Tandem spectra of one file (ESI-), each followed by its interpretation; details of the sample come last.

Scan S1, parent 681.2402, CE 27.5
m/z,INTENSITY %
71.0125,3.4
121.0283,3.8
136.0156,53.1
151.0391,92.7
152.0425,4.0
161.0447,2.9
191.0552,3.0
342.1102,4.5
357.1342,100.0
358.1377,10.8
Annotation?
[M-H]-, C32H42O16, COc1cc(C2OCC3C(c4ccc(OC5OC(CO)C(O)C(O)C5O)c(OC)c4)OCC23)ccc1OC1OC(CO)C(O)C(O)C1O, Pinoresinol diglucoside [level 2] No standard was run, so an isomer is possible.
Peak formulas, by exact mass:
- 357.1342 C20H21O6-

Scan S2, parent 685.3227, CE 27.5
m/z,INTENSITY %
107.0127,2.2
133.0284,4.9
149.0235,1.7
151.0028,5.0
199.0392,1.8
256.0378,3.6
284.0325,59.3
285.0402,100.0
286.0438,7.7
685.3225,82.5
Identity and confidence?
C37H49O12-; most likely C37H50O12 as [M-H]-. No structure assigned. Class: Flavonoids.
Peak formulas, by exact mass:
- 284.0325 C15H8O6-•
- 285.0402 C15H9O6-
- 685.3225 C37H49O12- precursor
Chance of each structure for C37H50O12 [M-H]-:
- 0.12 CCCCCCCCCCCCCCCC(=O)OCC1OC(Oc2cc(O)c3c(=O)cc(-c4ccc(O)c(O)c4)oc3c2)C(O)C(O)C1O (in silico)
- 0.88 other

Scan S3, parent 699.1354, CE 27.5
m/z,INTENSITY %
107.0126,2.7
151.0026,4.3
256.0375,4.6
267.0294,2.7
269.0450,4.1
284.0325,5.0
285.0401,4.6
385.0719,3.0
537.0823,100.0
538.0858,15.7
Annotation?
C36H27O15-; most likely C36H28O15 as [M-H]-. No structure assigned. Class: Flavonoids.
Peak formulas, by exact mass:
- 285.0401 C15H9O6-
- 537.0823 C30H17O10-
Chance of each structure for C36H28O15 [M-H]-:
- 0.08 O=c1cc(-c2ccc(O)c(Oc3ccc(-c4cc(=O)c5c(O)cc(OC6OC(CO)C(O)C(O)C6O)cc5o4)cc3)c2)oc2cc(O)cc(O)c12 (in silico)
- 0.05 O=c1cc(-c2ccc(Oc3cc(-c4cc(=O)c5c(O)cc(OC6OC(CO)C(O)C(O)C6O)cc5o4)ccc3O)cc2)oc2cc(O)cc(O)c12 (in silico)
- 0.04 O=c1cc(-c2ccc(Oc3ccc(-c4cc(=O)c5c(O)cc(OC6OC(CO)C(O)C(O)C6O)cc5o4)cc3)c(O)c2)oc2cc(O)cc(O)c12 (in silico)
- 0.83 other

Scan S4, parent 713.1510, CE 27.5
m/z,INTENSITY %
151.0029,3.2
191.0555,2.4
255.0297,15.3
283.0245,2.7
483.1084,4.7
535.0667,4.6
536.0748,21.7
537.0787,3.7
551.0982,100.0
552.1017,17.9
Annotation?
C37H29O15-; most likely C37H30O15 as [M-H]-. No structure assigned. Class: Flavonoids.
Peak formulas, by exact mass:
- 483.1084 C28H19O8-
- 536.0748 C30H16O10-•
- 551.0982 C31H19O10-

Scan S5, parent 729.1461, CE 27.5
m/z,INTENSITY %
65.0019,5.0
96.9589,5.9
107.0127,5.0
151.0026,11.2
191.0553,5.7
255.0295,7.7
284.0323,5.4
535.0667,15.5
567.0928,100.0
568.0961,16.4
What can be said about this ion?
C37H29O16-; most likely C37H30O16 as [M-H]-. No structure assigned.
Peak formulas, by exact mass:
- 567.0928 C31H19O11-

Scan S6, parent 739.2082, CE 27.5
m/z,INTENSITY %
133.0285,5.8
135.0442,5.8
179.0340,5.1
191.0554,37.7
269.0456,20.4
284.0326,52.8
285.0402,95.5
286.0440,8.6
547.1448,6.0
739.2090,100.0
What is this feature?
C33H39O19-; most likely C33H40O19 as [M-H]-. No structure assigned. Class: Flavonoids.
Peak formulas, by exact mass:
- 269.0456 C15H9O5-
- 284.0326 C15H8O6-•
- 285.0402 C15H9O6-
- 739.2090 C33H39O19- precursor

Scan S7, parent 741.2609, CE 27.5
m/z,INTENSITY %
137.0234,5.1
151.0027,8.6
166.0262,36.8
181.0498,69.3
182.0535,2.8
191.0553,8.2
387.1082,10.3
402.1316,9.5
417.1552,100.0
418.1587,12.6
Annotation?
Putatively Eleutheroside E (C34H46O18, [M-H]-): COc1cc(C2OCC3C(c4cc(OC)c(OC5OC(CO)C(O)C(O)C5O)c(OC)c4)OCC23)cc(OC)c1OC1OC(CO)C(O)C(O)C1O No standard was run, so an isomer is possible. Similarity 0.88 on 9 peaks.
Peak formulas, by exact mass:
- 387.1082 C20H19O8-
- 417.1552 C22H25O8-

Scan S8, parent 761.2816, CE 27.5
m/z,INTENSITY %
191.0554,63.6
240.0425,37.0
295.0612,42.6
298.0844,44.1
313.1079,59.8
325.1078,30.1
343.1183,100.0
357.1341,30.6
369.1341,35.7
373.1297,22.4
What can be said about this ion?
C41H45O14-; most likely C41H46O14 as [M-H]-. No structure assigned. Class: 2-arylbenzofuran flavonoids.
Peak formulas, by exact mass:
- 240.0425 C14H8O4-•
- 295.0612 C17H11O5-
- 298.0844 C17H14O5-•
- 313.1079 C18H17O5-
- 325.1078 C19H17O5-
- 343.1183 C19H19O6-
- 357.1341 C20H21O6-
- 369.1341 C21H21O6-
- 373.1297 C20H21O7-

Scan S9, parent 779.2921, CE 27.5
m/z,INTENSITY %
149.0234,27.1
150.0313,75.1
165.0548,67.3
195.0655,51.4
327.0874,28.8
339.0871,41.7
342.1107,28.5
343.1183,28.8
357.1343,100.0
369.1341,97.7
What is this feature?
C41H47O15-; most likely C41H48O15 as [M-H]-. No structure assigned.
Peak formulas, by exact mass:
- 327.0874 C18H15O6-
- 339.0871 C19H15O6-
- 342.1107 C19H18O6-•
- 343.1183 C19H19O6-
- 357.1343 C20H21O6-
- 369.1341 C21H21O6-
Chance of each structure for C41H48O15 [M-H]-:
- 0.17 COc1cc(C(O)C(CO)Oc2ccc(C(O)C(CO)Oc3c(OC)cc(C4Oc5c(OC)cc(C=CCO)cc5C4CO)cc3OC)cc2OC)ccc1O (in silico)
- 0.03 COc1cc(C(O)C(CO)Oc2c(OC)cc(C(O)C(CO)Oc3ccc(C4Oc5c(OC)cc(C=CCO)cc5C4CO)cc3OC)cc2OC)ccc1O (in silico)
- 0.80 other

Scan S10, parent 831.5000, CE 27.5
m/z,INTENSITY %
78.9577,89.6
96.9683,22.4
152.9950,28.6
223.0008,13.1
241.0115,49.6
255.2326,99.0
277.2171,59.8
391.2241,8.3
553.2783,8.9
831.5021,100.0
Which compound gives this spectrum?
Fragments are those of a phosphatidylinositol. Mass fits PI 16:0_18:3, C43H77O13P, as [M-H]-.
Peak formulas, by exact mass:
- 241.0115 C6H10O8P-
- 255.2326 C16H31O2-
- 277.2171 C18H29O2-
- 553.2783 C25H46O11P-
- 831.5021 C43H76O13P- precursor

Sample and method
Study organism: Lonicera japonica
Mass spectrometer: Q Exactive
Project: Reference metabolome of Lonicera japonica, several tissues, redundant spectra removed
